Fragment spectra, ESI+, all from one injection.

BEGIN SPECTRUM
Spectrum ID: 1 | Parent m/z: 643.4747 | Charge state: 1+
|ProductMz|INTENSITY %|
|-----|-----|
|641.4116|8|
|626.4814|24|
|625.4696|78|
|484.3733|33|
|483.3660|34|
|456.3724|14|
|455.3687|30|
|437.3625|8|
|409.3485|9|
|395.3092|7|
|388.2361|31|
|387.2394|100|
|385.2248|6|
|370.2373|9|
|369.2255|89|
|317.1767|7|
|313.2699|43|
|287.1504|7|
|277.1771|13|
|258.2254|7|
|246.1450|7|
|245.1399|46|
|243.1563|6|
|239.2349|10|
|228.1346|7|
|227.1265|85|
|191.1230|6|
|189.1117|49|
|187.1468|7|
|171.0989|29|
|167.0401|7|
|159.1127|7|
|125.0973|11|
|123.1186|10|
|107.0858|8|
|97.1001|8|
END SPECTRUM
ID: C36H67O9+; most likely C36H66O9 as [M+H]+. No structure assigned. Eluted at 8.1 min.
Peak assignments: 97.1001: C7H13+ | 107.0858: C8H11+ | 187.1468: C14H19+ | 189.1117: C9H17O4+ | 227.1265: C12H19O4+ | 239.2349: C16H31O+ | 245.1399: C12H21O5+ | 287.1504: C14H23O6+ | 317.1767: C19H25O4+ | 369.2255: C20H33O6+ | 387.2394: C20H35O7+ | 437.3625: C27H49O4+ | 483.3660: C28H51O6+ | 625.4696: C36H65O8+ loss of H2O

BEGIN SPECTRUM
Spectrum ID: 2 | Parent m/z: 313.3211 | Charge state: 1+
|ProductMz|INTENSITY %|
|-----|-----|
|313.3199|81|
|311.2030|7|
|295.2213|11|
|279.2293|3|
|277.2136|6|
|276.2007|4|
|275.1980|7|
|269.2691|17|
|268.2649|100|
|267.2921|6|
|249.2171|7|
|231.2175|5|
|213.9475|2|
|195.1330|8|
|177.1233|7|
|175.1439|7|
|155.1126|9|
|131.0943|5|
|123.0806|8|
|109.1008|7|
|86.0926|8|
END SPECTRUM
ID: C19H41N2O+; most likely C19H40N2O as [M+H]+. No structure assigned. Eluted at 5.3 min.
Chance of each structure for C19H40N2O [M+H]+: N-[3-(dimethylamino)propyl]tetradecanamide, CCCCCCCCCCCCCC(=O)NCCCN(C)C, p=13% | something else, p=87%
Peak assignments: 109.1008: C8H13+ | 123.0806: C8H11O+ | 268.2649: C17H34NO+ loss of C2H7N | 313.3199: precursor

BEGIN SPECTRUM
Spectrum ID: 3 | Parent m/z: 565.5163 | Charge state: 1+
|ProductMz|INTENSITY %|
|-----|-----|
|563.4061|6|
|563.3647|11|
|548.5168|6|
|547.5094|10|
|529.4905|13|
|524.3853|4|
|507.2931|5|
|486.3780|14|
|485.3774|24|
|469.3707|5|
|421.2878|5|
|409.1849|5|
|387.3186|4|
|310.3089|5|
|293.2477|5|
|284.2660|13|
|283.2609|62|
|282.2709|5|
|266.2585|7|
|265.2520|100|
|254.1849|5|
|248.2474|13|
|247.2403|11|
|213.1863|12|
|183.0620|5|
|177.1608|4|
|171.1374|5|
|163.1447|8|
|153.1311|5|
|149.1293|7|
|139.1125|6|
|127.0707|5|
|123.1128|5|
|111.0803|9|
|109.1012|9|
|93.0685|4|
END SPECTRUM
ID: Composition C36H69O4+; not identified further. Eluted at 7.6 min.
Peak assignments: 109.1012: C8H13+ | 111.0803: C7H11O+ | 139.1125: C9H15O+ | 171.1374: C10H19O2+ | 213.1863: C13H25O2+ | 247.2403: C18H31+ | 265.2520: C18H33O+ | 283.2609: C18H35O2+ | 293.2477: C19H33O2+ | 547.5094: C36H67O3+ loss of H2O

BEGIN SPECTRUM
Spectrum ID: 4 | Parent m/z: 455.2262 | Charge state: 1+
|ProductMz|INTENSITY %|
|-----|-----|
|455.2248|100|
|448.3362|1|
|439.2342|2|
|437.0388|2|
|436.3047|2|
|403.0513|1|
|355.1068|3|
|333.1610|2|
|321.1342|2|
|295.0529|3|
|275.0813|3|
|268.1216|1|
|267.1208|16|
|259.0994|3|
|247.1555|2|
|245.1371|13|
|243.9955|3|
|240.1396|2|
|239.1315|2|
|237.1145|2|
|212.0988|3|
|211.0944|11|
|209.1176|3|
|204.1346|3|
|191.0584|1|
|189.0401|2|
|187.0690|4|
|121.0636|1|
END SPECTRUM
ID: Ion formula probably C21H36NaO9+. Eluted at 4.4 min.
Peak assignments: 121.0636: C8H9O+ | 189.0401: C7H9O6+ | 209.1176: C12H17O3+ | 211.0944: C9H16NaO4+ | 247.1555: C12H23O5+ | 455.2248: precursor

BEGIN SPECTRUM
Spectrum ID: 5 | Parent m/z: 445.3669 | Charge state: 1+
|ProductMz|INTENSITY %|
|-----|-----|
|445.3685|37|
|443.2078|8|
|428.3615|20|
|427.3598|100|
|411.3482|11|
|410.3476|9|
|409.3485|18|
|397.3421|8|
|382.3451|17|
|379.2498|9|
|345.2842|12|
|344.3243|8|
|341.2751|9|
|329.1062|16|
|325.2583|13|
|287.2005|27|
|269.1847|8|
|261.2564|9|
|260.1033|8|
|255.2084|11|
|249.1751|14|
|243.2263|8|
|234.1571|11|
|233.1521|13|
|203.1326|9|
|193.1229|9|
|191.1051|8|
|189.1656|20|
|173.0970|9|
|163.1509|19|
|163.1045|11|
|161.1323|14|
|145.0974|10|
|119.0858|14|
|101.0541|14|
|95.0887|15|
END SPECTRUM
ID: Composition C29H49O3+; not identified further. Eluted at 8.1 min.
Peak assignments: 119.0858: C9H11+ | 161.1323: C12H17+ | 173.0970: C12H13O+ | 191.1051: C12H15O2+ | 193.1229: C12H17O2+ | 233.1521: C15H21O2+ | 261.2564: C19H33+ | 287.2005: C19H27O2+ | 409.3485: C29H45O+ loss of 2 H2O | 427.3598: C29H47O2+ loss of H2O | 445.3685: precursor

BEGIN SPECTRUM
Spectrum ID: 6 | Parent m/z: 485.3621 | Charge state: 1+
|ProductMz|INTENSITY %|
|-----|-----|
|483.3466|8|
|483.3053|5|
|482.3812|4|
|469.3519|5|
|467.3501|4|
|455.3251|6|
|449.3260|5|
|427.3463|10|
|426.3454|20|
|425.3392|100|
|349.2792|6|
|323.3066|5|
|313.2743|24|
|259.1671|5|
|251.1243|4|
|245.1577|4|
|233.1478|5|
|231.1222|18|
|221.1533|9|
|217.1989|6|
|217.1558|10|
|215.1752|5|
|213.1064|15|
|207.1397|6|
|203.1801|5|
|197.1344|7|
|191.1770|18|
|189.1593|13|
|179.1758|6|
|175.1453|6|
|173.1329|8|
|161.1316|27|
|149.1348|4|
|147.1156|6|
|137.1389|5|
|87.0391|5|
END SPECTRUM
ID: Composition C31H49O4+; not identified further. Eluted at 7.5 min.
Peak assignments: 147.1156: C11H15+ | 161.1316: C12H17+ | 173.1329: C13H17+ | 203.1801: C15H23+ | 221.1533: C14H21O2+ | 259.1671: C17H23O2+ | 313.2743: C19H37O3+ | 425.3392: C29H45O2+ loss of C2H4O2 | 467.3501: C31H47O3+ loss of H2O

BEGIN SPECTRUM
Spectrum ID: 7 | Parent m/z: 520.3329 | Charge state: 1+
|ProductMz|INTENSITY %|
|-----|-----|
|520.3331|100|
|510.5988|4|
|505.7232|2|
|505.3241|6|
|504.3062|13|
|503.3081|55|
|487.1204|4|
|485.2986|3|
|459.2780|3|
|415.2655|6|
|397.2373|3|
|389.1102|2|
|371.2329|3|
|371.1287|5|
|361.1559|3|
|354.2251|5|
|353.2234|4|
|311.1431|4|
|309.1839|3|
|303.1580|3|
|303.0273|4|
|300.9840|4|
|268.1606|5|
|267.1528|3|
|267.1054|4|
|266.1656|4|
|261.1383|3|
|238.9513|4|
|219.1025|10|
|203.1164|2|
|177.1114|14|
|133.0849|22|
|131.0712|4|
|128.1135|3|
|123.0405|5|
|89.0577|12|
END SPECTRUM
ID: undecaethylene glycol, OCCOCCOCCOCCOCCOCCOCCOCCOCCOCCOCCO; C22H46O12, [M+NH4]+. No standard was run. Likely class: Organooxygen compounds. Eluted at 2.9 min.
Chance of each structure for C22H46O12 [M+NH4]+: undecaethylene glycol, OCCOCCOCCOCCOCCOCCOCCOCCOCCOCCOCCO, p=91% | something else, p=9%
Peak assignments: 131.0712: C6H11O3+ | 133.0849: C6H13O3+ (piece *CCOCCOCCO) | 177.1114: C8H17O4+ (piece *CCOCCOCCOCCO) | 219.1025: C13H15O3+ | 267.1054: C10H19O8+ | 459.2780: C20H43O11+ (piece *OCCOCCOCCOCCOCCOCCOCCOCCOCCOCCO) | 485.2986: C22H45O11+ loss of H2O + NH3 | 503.3081: C22H47O12+ loss of NH3 | 520.3331: precursor

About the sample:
Species: Homo sapiens
Instrument: maXis
Preparation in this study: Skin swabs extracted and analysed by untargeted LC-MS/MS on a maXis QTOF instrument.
Clinical group: healthy
Material: skin swab
Title: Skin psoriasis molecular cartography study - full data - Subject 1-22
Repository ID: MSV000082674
